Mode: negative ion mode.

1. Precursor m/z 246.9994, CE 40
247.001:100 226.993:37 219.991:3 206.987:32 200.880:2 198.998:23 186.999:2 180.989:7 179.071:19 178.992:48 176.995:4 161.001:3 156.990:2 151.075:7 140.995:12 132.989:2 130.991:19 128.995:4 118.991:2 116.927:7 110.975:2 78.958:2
Ion formula C8H2F7O-; adduct and structure open. Confidence 0.95. Retention 6.3 min.
Peak assignments: m/z 247.001 C8H2F7O- (precursor); m/z 226.993 C8HF6O- loss of HF; m/z 180.989 C4F7- loss of C4H2O; m/z 176.995 C7HF4O- loss of CHF3

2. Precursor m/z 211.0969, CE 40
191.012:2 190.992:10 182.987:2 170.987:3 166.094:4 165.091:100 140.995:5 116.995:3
Ion formula C11H15O4-; adduct and structure open. Confidence 0.97. Retention 6.3 min.
Peak assignments: m/z 165.091 C10H13O2- loss of CH2O2

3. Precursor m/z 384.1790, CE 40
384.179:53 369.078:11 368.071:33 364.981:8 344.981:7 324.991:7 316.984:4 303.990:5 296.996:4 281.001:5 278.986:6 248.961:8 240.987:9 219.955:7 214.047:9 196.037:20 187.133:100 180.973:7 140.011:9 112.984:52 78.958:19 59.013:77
Ion formula C15H31NO8P-; adduct and structure open. Class: Glycerophospholipids. Confidence 0.98. Retention 6.3 min.
Peak assignments: m/z 384.179 C15H31NO8P- (precursor); m/z 214.047 C5H13NO6P-; m/z 196.037 C5H11NO5P-; m/z 187.133 C10H19O3-; m/z 140.011 C2H7NO4P-; m/z 78.958 O3P-; m/z 59.013 C2H3O2-

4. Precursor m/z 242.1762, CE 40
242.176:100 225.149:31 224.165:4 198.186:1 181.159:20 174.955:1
Ion formula C13H24NO3-; adduct and structure open. Class: Fatty Acyls. Confidence 1.00. Retention 6.3 min.
Peak assignments: m/z 242.176 C13H24NO3- (precursor); m/z 225.149 C13H21O3- loss of NH3; m/z 224.165 C13H22NO2- loss of H2O; m/z 181.159 C12H21O- loss of CH3NO2

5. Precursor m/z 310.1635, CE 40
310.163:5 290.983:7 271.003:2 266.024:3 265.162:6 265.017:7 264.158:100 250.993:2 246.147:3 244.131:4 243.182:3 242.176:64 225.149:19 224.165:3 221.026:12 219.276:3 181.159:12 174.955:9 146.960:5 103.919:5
Ion formula C14H25NNaO5-; adduct and structure open. Class: Fatty Acyls. This ion alone may not settle the call. Confidence 0.98. Retention 6.4 min.
Peak assignments: m/z 310.163 C14H25NNaO5- (precursor); m/z 264.158 C13H23NNaO3- loss of CH2O2; m/z 242.176 C13H24NO3- loss of CHNaO2; m/z 225.149 C13H21O3- loss of CH4NNaO2; m/z 181.159 C12H21O-

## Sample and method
Organism or sample type: Edwardsiella tarda
Mass spectrometer: Agilent 6470A
Sample metadata: material: Bacterial cells; treatment: exogenous L-arginine; strain: ATCC 15947; medium: M9 minimal medium; time: 5 h; chromatography: Normal phase; Agilent ZORBAX Eclipse Plus C18 (100 x 2.1 mm, 3.5 µm)
Dataset: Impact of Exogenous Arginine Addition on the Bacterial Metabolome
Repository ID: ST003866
